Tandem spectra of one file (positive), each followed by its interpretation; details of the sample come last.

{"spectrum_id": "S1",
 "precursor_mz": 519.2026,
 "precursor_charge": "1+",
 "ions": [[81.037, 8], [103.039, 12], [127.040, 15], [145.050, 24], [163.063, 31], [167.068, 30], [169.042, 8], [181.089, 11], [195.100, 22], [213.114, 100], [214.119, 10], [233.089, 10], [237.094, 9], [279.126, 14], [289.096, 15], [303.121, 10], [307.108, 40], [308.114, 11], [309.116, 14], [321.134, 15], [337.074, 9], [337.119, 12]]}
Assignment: Likely formula C23H34O13 ([M+H]+, ion C23H35O13+). Likely class: Saccharolipids. It comes off at 2.6 min.
Annotated peaks: 103.039 C4H7O3+; 127.040 C6H7O3+; 145.050 C6H9O4+; 195.100 C11H15O3+; 213.114 C11H17O4+; 237.094 C9H17O7+; 309.116 C12H21O9+; 321.134 C17H21O6+; 337.074 C12H17O11+
Candidates for C23H34O13 [M+H]+, with the chance of each: COc1cc(CCCO)cc(OC)c1OC1OC(COC(=O)CC(C)(O)CC(=O)O)C(O)C(O)C1O (in silico) 16%; something else 84%

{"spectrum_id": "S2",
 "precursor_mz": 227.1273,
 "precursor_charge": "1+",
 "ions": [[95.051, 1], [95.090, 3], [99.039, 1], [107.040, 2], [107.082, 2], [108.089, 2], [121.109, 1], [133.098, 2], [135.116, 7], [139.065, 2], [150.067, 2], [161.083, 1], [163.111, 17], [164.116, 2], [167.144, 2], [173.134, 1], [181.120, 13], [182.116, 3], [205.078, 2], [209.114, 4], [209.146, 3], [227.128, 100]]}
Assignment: The ion is C12H19O4+. It comes off at 3.7 min.
Annotated peaks: 135.116 C10H15+; 163.111 C11H15O+; 181.120 C11H17O2+; 227.128 C12H19O4+ precursor

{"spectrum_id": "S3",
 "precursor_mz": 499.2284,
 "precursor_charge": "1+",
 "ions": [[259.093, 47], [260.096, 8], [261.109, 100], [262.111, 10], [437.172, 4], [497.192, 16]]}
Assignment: The ion is C26H36NaO8+. It comes off at 4.3 min.
Annotated peaks: 259.093 C13H16NaO4+; 261.109 C13H18NaO4+

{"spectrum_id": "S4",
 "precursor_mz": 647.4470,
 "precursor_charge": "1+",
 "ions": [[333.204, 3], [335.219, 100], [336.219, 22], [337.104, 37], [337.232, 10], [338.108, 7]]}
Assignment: The ion is C36H64NaO8+. It comes off at 5.3 min.
Annotated peaks: 337.232 C18H34NaO4+

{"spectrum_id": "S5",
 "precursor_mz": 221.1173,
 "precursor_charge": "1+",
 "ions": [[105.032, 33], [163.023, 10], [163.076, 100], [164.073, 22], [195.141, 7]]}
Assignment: The ion is C13H17O3+. It comes off at 6.2 min.
Annotated peaks: 105.032 C7H5O+; 163.076 C10H11O2+

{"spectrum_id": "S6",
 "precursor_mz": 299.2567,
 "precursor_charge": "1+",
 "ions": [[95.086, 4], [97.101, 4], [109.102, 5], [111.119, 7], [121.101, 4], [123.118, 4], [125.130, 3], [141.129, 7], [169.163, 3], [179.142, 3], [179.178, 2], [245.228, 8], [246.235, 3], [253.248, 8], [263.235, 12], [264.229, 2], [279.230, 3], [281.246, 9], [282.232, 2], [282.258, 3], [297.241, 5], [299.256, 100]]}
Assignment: The ion is C18H35O3+. It comes off at 6.7 min.
Annotated peaks: 95.086 C7H11+; 97.101 C7H13+; 109.102 C8H13+; 121.101 C9H13+; 123.118 C9H15+; 141.129 C9H17O+; 179.178 C13H23+; 245.228 C18H29+; 263.235 C18H31O+; 281.246 C18H33O2+; 299.256 C18H35O3+ precursor

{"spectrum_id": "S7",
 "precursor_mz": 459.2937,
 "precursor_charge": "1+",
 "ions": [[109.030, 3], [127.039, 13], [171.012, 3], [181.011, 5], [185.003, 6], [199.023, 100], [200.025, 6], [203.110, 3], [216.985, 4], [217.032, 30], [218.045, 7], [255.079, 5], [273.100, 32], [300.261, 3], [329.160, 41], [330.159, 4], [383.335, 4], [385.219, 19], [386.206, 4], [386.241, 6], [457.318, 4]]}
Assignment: Likely formula C24H42O8 ([M+H]+, ion C24H43O8+). Likely class: Carboxylic acids and derivatives. It comes off at 7.5 min.
Annotated peaks: 127.039 C6H7O3+; 199.023 C8H7O6+; 273.100 C12H17O7+; 329.160 C16H25O7+; 385.219 C20H33O7+
Candidates for C24H42O8 [M+H]+, with the chance of each: tetrabutyl butane-1,2,3,4-tetracarboxylate, CCCCOC(=O)CC(C(=O)OCCCC)C(CC(=O)OCCCC)C(=O)OCCCC 40%; tetrakis(2-methylpropyl) butane-1,2,3,4-tetracarboxylate, CC(C)COC(=O)CC(C(=O)OCC(C)C)C(CC(=O)OCC(C)C)C(=O)OCC(C)C 10%; tetrabutan-2-yl butane-1,2,3,4-tetracarboxylate, CCC(C)OC(=O)CC(C(=O)OC(C)CC)C(CC(=O)OC(C)CC)C(=O)OC(C)CC 4%; tetrabutyl butane-1,2,2,4-tetracarboxylate, CCCCOC(=O)CCC(CC(=O)OCCCC)(C(=O)OCCCC)C(=O)OCCCC 4%; something else 42%

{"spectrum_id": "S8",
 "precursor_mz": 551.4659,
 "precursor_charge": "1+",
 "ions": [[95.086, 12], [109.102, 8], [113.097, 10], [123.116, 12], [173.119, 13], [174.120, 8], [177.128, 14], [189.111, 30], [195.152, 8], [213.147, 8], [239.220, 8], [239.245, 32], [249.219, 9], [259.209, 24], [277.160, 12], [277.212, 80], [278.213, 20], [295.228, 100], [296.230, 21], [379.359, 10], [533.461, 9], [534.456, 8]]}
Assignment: The ion is C34H63O5+. It comes off at 8.4 min.
Annotated peaks: 95.086 C7H11+; 109.102 C8H13+; 113.097 C7H13O+; 123.116 C9H15+; 173.119 C9H17O3+; 177.128 C12H17O+; 189.111 C9H17O4+; 213.147 C12H21O3+; 249.219 C17H29O+; 259.209 C18H27O+; 295.228 C18H31O3+; 379.359 C25H47O2+; 533.461 C34H61O4+

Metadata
Species: Homo sapiens
Instrument: maXis
Sample: method: reverse phase C18, positive ESI, maXis II; material: skin swab; treatment: decomposition of donor body outdoors; clinical group: deceased; extract: 80% methanol
Title: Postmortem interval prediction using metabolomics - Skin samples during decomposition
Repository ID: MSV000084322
